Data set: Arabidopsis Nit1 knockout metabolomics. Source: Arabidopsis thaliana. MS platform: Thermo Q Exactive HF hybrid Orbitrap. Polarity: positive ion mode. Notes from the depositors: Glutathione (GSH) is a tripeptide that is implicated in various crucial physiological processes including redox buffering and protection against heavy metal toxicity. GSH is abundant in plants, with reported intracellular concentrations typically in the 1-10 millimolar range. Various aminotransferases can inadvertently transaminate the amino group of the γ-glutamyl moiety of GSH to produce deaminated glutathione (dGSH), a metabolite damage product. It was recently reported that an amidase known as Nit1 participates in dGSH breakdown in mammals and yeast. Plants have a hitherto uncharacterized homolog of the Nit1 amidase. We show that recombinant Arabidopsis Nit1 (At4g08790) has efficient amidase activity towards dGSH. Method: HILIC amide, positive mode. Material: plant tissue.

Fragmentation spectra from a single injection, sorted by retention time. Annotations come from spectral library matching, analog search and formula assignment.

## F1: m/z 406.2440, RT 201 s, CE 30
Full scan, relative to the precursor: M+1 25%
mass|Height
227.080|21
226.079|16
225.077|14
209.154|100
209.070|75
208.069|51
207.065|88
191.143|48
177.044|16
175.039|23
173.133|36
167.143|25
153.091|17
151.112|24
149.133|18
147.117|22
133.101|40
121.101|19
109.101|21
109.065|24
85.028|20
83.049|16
Ion C19H36NO8+, likely [M+NH4]+ of C19H32O8; structure open.
Fragment ions: 209.154 = C13H21O2+ | 207.065 = C11H11O4+ | 191.143 = C13H19O+ | 175.039 = C10H7O3+ | 173.133 = C13H17+ | 167.143 = C11H19O+ | 153.091 = C9H13O2+ | 151.112 = C10H15O+ | 149.133 = C11H17+ | 147.117 = C11H15+ | 133.101 = C10H13+ | 121.101 = C9H13+ | 109.101 = C8H13+ | 109.065 = C7H9O+ | 85.028 = C4H5O2+ | 83.049 = C5H7O+

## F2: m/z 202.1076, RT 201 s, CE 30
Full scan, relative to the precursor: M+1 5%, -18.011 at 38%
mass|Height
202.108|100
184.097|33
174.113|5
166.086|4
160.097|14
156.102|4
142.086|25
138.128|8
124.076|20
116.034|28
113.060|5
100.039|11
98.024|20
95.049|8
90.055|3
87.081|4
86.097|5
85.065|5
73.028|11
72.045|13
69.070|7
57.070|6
The ion is C9H16NO4+.
Fragment ions: 202.108 = C9H16NO4+ precursor | 184.097 = C9H14NO3+ (H2O lost) | 174.113 = C8H16NO3+ (CO lost) | 166.086 = C9H12NO2+ (2 H2O lost) | 160.097 = C7H14NO3+ (C2H2O lost) | 156.102 = C8H14NO2+ (CH2O2 lost) | 142.086 = C7H12NO2+ (C2H4O2 lost) | 124.076 = C7H10NO+ (C2H6O3 lost) | 116.034 = C4H6NO3+ (C5H10O lost) | 113.060 = C6H9O2+ (C3H7NO2 lost) | 100.039 = C4H6NO2+ | 98.024 = C4H4NO2+ | 95.049 = C6H7O+ | 90.055 = C3H8NO2+ | 87.081 = C5H11O+ | 86.097 = C5H12N+ | 85.065 = C5H9O+ | 73.028 = C3H5O2+ | 72.045 = C3H6NO+ | 69.070 = C5H9+ | 57.070 = C4H9+

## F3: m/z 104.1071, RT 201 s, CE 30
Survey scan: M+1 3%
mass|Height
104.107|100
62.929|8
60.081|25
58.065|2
[M]+ of C5H14NO: Choline, C[N+](C)(C)CCO.
Fragment ions: 104.107 = C5H14NO+ precursor | 60.081 = C3H10N+ protonated trimethylamine | 58.065 = C3H8N+ dimethyliminium
Candidates for C5H14NO [M]+, with the chance of each: Choline, C[N+](C)(C)CCO, p=0.91 | not listed, p=0.09

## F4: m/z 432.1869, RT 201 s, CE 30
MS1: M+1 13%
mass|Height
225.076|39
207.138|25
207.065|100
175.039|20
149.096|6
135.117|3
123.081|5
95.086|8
Ion C19H30NO10+, likely [M+NH4]+ of C19H26O10; structure open.
Fragment ions: 225.076 = C11H13O5+ | 207.138 = C13H19O2+ | 207.065 = C11H11O4+ | 175.039 = C10H7O3+ | 149.096 = C10H13O+ | 123.081 = C8H11O+ | 95.086 = C7H11+
Candidates for C19H26O10 [M+NH4]+, with the chance of each: CCOC1OC(COC(=O)C=Cc2cc(OC)c(O)c(OC)c2)C(O)C(O)C1O (in silico), p=0.14 | CCOC1OC(CO)C(O)C(O)C1OC(=O)C=Cc1cc(OC)c(O)c(OC)c1, p=0.05 | not listed, p=0.81

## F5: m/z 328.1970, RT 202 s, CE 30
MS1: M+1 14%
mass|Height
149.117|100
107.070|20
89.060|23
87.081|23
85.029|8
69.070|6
Ion C13H30NO8+, likely [M+NH4]+ of C13H26O8; structure open. Likely class: Organooxygen compounds.
Fragment ions: 149.117 = C7H17O3+ | 107.070 = C4H11O3+ | 89.060 = C4H9O2+ | 87.081 = C5H11O+ | 85.029 = C4H5O2+ | 69.070 = C5H9+
Candidates for C13H26O8 [M+NH4]+, with the chance of each: CCCOCCOCCOC1OC(CO)C(O)C(O)C1O (in silico), p=0.11 | not listed, p=0.89

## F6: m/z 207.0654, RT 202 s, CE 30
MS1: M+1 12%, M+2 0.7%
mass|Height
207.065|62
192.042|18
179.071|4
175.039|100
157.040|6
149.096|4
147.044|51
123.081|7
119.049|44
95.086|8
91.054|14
The ion is C11H11O4+.
Fragment ions: 207.065 = C11H11O4+ precursor | 192.042 = C10H8O4+• | 179.071 = C10H11O3+ (CO lost) | 175.039 = C10H7O3+ (CH4O lost) | 147.044 = C9H7O2+ (C2H4O2 lost) | 123.081 = C8H11O+ (C3O3 lost) | 119.049 = C8H7O+ (C3H4O3 lost) | 91.054 = C7H7+

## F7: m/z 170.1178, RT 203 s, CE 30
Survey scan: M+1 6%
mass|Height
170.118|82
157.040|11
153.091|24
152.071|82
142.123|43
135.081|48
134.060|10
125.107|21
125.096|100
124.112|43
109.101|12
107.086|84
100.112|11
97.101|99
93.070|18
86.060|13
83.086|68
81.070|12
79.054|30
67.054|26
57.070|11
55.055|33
The ion is C9H16NO2+.
Fragment ions: 170.118 = C9H16NO2+ precursor | 153.091 = C9H13O2+ (NH3 lost) | 142.123 = C8H16NO+ (CO lost) | 135.081 = C9H11O+ (H2O + NH3 lost) | 125.096 = C8H13O+ (CH3NO lost) | 124.112 = C8H14N+ (CH2O2 lost) | 109.101 = C8H13+ (CH3NO2 lost) | 107.086 = C8H11+ (CH5NO2 lost) | 100.112 = C6H14N+ (C3H2O2 lost) | 97.101 = C7H13+ (C2H3NO2 lost) | 93.070 = C7H9+ (C2H7NO2 lost) | 86.060 = C4H8NO+ (C5H8O lost) | 83.086 = C6H11+ (C3H5NO2 lost) | 81.070 = C6H9+ (C3H7NO2 lost) | 79.054 = C6H7+ (C3H9NO2 lost) | 67.054 = C5H7+ | 57.070 = C4H9+ | 55.055 = C4H7+

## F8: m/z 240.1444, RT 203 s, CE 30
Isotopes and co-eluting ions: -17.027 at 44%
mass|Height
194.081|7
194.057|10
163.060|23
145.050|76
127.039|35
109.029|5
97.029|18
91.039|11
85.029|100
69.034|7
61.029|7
Ion C9H22NO6+, likely [M+NH4]+ of C9H18O6; structure open.
Fragment ions: 163.060 = C6H11O5+ (C3H11NO lost) | 145.050 = C6H9O4+ (C3H13NO2 lost) | 127.039 = C6H7O3+ | 109.029 = C6H5O2+ | 97.029 = C5H5O2+ | 91.039 = C3H7O3+ | 85.029 = C4H5O2+ | 69.034 = C4H5O+ | 61.029 = C2H5O2+
Candidates for C9H18O6 [M+NH4]+, with the chance of each: 2-(hydroxymethyl)-6-propan-2-yloxyoxane-3,4,5-triol, CC(C)OC1OC(CO)C(O)C(O)C1O, p=0.39 | 2-(hydroxymethyl)-6-propoxyoxane-3,4,5-triol, CCCOC1OC(CO)C(O)C(O)C1O, p=0.22 | not listed, p=0.39

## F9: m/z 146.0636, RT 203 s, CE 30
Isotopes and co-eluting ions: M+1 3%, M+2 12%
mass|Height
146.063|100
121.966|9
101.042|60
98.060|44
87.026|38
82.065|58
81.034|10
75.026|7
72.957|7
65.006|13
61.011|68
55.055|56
The ion is C6H12NOS+.
Fragment ions: 146.063 = C6H12NOS+ precursor | 101.042 = C5H9S+ (CH3NO lost) | 98.060 = C5H8NO+ (CH4S lost) | 87.026 = C4H7S+ (C2H5NO lost) | 82.065 = C5H8N+ (CH4OS lost) | 81.034 = C5H5O+ (CH7NS lost) | 75.026 = C3H7S+ (C3H5NO lost) | 65.006 = CH5OS+ (C5H7N lost) | 61.011 = C2H5S+ (C4H7NO lost) | 55.055 = C4H7+ (C2H5NOS lost)

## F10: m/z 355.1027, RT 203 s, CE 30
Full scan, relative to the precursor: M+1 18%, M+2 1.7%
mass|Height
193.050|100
The ion is C16H19O9+.
Fragment ions: 193.050 = C10H9O4+
Candidates for C16H18O9 [M+H]+, with the chance of each: Scopolin, COc1cc2ccc(=O)oc2cc1OC1OC(CO)C(O)C(O)C1O, p=0.16 | not listed, p=0.84

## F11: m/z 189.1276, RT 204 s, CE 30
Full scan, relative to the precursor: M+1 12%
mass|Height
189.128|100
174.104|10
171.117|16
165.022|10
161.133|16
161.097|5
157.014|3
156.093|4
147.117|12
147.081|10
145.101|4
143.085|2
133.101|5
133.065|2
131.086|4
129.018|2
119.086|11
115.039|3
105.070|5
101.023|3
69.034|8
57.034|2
The ion is C13H17O+. May be an in-source fragment.
Fragment ions: 189.128 = C13H17O+ precursor | 174.104 = C12H14O+• | 171.117 = C13H15+ (H2O lost) | 161.133 = C12H17+ (CO lost) | 161.097 = C11H13O+ (C2H4 lost) | 156.093 = C12H12+• | 147.117 = C11H15+ (C2H2O lost) | 147.081 = C10H11O+ (C3H6 lost) | 145.101 = C11H13+ (C2H4O lost) | 143.085 = C11H11+ (C2H6O lost) | 133.101 = C10H13+ (C3H4O lost) | 133.065 = C9H9O+ (C4H8 lost) | 131.086 = C10H11+ (C3H6O lost) | 119.086 = C9H11+ (C4H6O lost) | 105.070 = C8H9+ (C5H8O lost) | 69.034 = C4H5O+ | 57.034 = C3H5O+

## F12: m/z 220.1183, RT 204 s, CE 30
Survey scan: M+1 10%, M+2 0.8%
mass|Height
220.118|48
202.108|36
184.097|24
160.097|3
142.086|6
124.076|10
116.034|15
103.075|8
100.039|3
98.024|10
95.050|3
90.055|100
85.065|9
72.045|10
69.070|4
[M+H]+, C9H17NO5, CC(C)(CO)C(O)C(=O)NCCC(=O)O, pantothenic acid [level 2] A positional isomer or stereoisomer could give the same spectrum.
Fragment ions: 220.118 = C9H18NO5+ precursor | 202.108 = C9H16NO4+ (H2O lost) | 184.097 = C9H14NO3+ (2 H2O lost) | 160.097 = C7H14NO3+ from *CNC(=O)C(O)C(C)(C)CO | 142.086 = C7H12NO2+ (C2H6O3 lost) | 124.076 = C7H10NO+ (C2H8O4 lost) | 116.034 = C4H6NO3+ from *C(=O)NCCC(=O)O | 103.075 = C5H11O2+ from *C(O)C(C)(C)CO | 100.039 = C4H6NO2+ | 98.024 = C4H4NO2+ | 95.050 = C6H7O+ | 90.055 = C3H8NO2+ | 85.065 = C5H9O+ | 72.045 = C3H6NO+ | 69.070 = C5H9+
